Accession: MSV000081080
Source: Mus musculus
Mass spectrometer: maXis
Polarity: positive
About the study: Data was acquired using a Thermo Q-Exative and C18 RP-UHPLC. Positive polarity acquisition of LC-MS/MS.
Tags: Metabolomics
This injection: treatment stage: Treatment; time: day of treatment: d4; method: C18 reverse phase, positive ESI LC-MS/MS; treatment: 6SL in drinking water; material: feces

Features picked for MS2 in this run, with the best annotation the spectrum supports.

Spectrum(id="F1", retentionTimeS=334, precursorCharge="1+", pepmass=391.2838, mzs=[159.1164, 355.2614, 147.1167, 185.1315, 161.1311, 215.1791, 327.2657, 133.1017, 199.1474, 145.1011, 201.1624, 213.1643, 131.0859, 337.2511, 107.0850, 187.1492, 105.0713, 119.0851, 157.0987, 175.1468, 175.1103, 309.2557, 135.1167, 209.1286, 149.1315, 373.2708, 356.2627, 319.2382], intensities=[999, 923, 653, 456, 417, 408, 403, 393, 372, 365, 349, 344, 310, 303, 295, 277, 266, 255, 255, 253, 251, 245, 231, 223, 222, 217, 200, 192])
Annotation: Ion C24H39O4+, likely [M+H]+ of C24H38O4; structure open. Class: Steroids and steroid derivatives. Confidence 0.78.
Structure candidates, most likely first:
  16% CC(CCC(=O)O)C1CCC2C3CC(=O)C4CC(O)CCC4(C)C3CCC12C as [M+H]+
  6% 3beta,7beta-Dihydroxychol-5-en-24-oic Acid, CC(CCC(=O)O)C1CCC2C3C(O)C=C4CC(O)CCC4(C)C3CCC12C as [M+H]+
  4% Muricholic acid, CC(CCC(=O)O)C1CCC2C3C(O)C(O)C4CC(O)CCC4(C)C3CCC12C as [M+H-H2O]+
  4% 12alpha-hydroxy-3-oxo-5beta-cholan-24-oate, CC(CCC(=O)O)C1CCC2C3CCC4CC(=O)CCC4(C)C3CC(O)C12C as [M+H]+
  70% something else
Annotated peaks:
  373.2708 C24H37O3+ (loss of H2O)
  355.2614 C24H35O2+ (loss of 2 H2O)
  337.2511 C24H33O+ (loss of 3 H2O)
  327.2657 C23H35O+ (loss of CH2O2 + H2O)
  309.2557 C23H33+ (loss of CH6O4)
  215.1791 C16H23+ (loss of C8H16O4)
  213.1643 C16H21+ (loss of C8H18O4)
  201.1624 C15H21+ (loss of C9H18O4)
  199.1474 C15H19+ (loss of C9H20O4)
  187.1492 C14H19+
  185.1315 C14H17+
  175.1468 C13H19+
  175.1103 C12H15O+
  161.1311 C12H17+
  159.1164 C12H15+
  149.1315 C11H17+
  147.1167 C11H15+
  145.1011 C11H13+
  135.1167 C10H15+
  133.1017 C10H13+
  131.0859 C10H11+
  119.0851 C9H11+
  107.0850 C8H11+

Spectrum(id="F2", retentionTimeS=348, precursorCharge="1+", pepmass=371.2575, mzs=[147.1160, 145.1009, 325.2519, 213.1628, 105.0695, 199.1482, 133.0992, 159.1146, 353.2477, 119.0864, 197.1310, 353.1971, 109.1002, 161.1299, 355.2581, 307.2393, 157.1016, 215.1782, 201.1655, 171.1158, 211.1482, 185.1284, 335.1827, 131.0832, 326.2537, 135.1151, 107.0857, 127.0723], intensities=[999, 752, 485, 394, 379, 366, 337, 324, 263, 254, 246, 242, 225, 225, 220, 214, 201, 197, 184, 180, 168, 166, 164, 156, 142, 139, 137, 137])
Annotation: Ion formula C24H35O3+; adduct and structure open. Class: Steroids and steroid derivatives. Confidence 1.00.
Annotated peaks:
  353.2477 C24H33O2+ (loss of H2O)
  325.2519 C23H33O+ (loss of CH2O2)
  215.1782 C16H23+ (loss of C8H12O3)
  213.1628 C16H21+ (loss of C8H14O3)
  211.1482 C16H19+ (loss of C8H16O3)
  199.1482 C15H19+ (loss of C9H16O3)
  197.1310 C15H17+ (loss of C9H18O3)
  171.1158 C13H15+
  157.1016 C12H13+
  147.1160 C11H15+
  145.1009 C11H13+
  119.0864 C9H11+
  109.1002 C8H13+
  107.0857 C8H11+
  105.0695 C8H9+

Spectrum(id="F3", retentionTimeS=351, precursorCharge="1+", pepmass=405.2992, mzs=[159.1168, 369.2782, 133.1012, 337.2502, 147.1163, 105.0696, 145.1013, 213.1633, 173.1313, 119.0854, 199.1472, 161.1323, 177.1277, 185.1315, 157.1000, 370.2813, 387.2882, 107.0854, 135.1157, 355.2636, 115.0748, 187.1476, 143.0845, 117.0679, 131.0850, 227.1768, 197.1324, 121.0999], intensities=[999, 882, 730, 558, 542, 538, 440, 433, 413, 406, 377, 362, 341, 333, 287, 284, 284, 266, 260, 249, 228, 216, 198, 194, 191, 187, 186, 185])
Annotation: Ion formula C25H41O4+; adduct and structure open. Class: Steroids and steroid derivatives. Confidence 1.00.
Annotated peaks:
  387.2882 C25H39O3+ (loss of H2O)
  369.2782 C25H37O2+ (loss of 2 H2O)
  355.2636 C24H35O2+ (loss of CH6O2)
  337.2502 C24H33O+ (loss of CH8O3)
  213.1633 C16H21+ (loss of C9H20O4)
  199.1472 C15H19+
  197.1324 C15H17+
  187.1476 C14H19+
  185.1315 C14H17+
  177.1277 C12H17O+
  173.1313 C13H17+
  161.1323 C12H17+
  159.1168 C12H15+
  157.1000 C12H13+
  147.1163 C11H15+
  145.1013 C11H13+
  143.0845 C11H11+
  135.1157 C10H15+
  133.1012 C10H13+
  131.0850 C10H11+
  121.0999 C9H13+
  119.0854 C9H11+
  115.0748 C6H11O2+
  107.0854 C8H11+
  105.0696 C8H9+

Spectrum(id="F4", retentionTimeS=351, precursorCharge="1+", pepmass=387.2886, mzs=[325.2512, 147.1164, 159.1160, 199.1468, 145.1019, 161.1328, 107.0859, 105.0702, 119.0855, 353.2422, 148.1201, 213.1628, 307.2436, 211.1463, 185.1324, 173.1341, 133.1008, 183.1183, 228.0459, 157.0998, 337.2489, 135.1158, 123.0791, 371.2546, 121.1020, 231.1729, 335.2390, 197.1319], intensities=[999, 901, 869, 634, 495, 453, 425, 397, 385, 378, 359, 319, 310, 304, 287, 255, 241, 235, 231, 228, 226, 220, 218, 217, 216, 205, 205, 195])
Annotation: Ion formula C25H39O3+; adduct and structure open. Class: Steroids and steroid derivatives. Confidence 1.00.
Annotated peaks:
  335.2390 C24H31O+ (loss of CH8O2)
  325.2512 C23H33O+ (loss of C2H6O2)
  307.2436 C23H31+ (loss of C2H8O3)
  231.1729 C16H23O+ (loss of C9H16O2)
  213.1628 C16H21+ (loss of C9H18O3)
  211.1463 C16H19+ (loss of C9H20O3)
  199.1468 C15H19+ (loss of C10H20O3)
  197.1319 C15H17+ (loss of C10H22O3)
  185.1324 C14H17+
  183.1183 C14H15+
  161.1328 C12H17+
  159.1160 C12H15+
  157.0998 C12H13+
  147.1164 C11H15+
  145.1019 C11H13+
  135.1158 C10H15+
  133.1008 C10H13+
  123.0791 C8H11O+
  121.1020 C9H13+
  119.0855 C9H11+
  107.0859 C8H11+
  105.0702 C8H9+

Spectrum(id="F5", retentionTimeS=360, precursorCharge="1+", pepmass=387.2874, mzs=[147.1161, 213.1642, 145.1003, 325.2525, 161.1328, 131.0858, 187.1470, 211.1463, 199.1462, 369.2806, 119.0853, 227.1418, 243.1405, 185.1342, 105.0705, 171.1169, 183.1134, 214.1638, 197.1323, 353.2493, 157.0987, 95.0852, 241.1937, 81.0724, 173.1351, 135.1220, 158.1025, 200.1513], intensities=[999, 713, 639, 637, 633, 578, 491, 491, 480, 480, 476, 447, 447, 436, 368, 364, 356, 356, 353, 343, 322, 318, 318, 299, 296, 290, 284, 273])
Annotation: Ion formula probably C25H39O3+. Confidence 0.88.
Annotated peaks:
  369.2806 C25H37O2+ (loss of H2O)
  353.2493 C24H33O2+ (loss of CH6O)
  325.2525 C23H33O+ (loss of C2H6O2)
  241.1937 C18H25+ (loss of C7H14O3)
  227.1418 C16H19O+ (loss of C9H20O2)
  213.1642 C16H21+ (loss of C9H18O3)
  211.1463 C16H19+ (loss of C9H20O3)
  197.1323 C15H17+ (loss of C10H22O3)
  187.1470 C14H19+
  171.1169 C13H15+
  161.1328 C12H17+
  147.1161 C11H15+
  145.1003 C11H13+
  131.0858 C10H11+
  119.0853 C9H11+
  105.0705 C8H9+
  95.0852 C7H11+

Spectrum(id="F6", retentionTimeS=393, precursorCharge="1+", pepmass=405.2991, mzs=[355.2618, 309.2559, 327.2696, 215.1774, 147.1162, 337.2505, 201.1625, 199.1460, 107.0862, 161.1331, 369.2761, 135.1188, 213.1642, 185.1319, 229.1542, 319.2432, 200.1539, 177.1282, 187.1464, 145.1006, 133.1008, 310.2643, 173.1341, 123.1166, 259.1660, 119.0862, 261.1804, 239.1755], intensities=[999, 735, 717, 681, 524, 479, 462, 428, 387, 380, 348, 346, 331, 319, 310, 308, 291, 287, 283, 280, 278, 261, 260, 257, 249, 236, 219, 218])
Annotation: Tentative: methyl (3alpha)-3-hydroxy-12-oxocholan-24-oate (C25H40O4, [M+H]+), COC(=O)CCC(C)C1CCC2C3CCC4CC(O)CCC4(C)C3CC(=O)C12C, or a close isomer. Class: Lipids and lipid-like molecules / Steroids and steroid derivatives.
Annotated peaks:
  369.2761 C25H37O2+ (loss of 2 H2O)
  355.2618 C24H35O2+ (loss of CH6O2)
  337.2505 C24H33O+ (loss of CH8O3)
  327.2696 C23H35O+ (loss of C2H6O3)
  319.2432 C24H31+ (loss of CH10O4)
  309.2559 C23H33+ (loss of C2H8O4)
  213.1642 C16H21+ (loss of C9H20O4)
  201.1625 C15H21+
  185.1319 C14H17+
  161.1331 C12H17+
  147.1162 C11H15+
  145.1006 C11H13+
  133.1008 C10H13+
  119.0862 C9H11+
  107.0862 C8H11+

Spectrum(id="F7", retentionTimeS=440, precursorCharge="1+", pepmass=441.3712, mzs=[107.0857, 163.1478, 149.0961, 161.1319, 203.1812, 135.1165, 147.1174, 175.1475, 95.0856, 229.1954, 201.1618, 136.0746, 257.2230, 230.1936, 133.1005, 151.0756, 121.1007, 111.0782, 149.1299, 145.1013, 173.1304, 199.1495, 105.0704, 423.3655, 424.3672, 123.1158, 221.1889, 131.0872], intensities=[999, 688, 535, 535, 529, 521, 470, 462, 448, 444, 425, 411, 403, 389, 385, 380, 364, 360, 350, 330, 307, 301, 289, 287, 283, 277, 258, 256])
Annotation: Ion formula C30H49O2+; adduct and structure open. Confidence 0.97.
Annotated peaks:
  423.3655 C30H47O+ (loss of H2O)
  229.1954 C17H25+
  221.1889 C15H25O+
  199.1495 C15H19+
  175.1475 C13H19+
  163.1478 C12H19+
  161.1319 C12H17+
  151.0756 C9H11O2+
  149.0961 C10H13O+
  147.1174 C11H15+
  145.1013 C11H13+
  135.1165 C10H15+
  133.1005 C10H13+
  123.1158 C9H15+
  121.1007 C9H13+
  107.0857 C8H11+
  105.0704 C8H9+
  95.0856 C7H11+
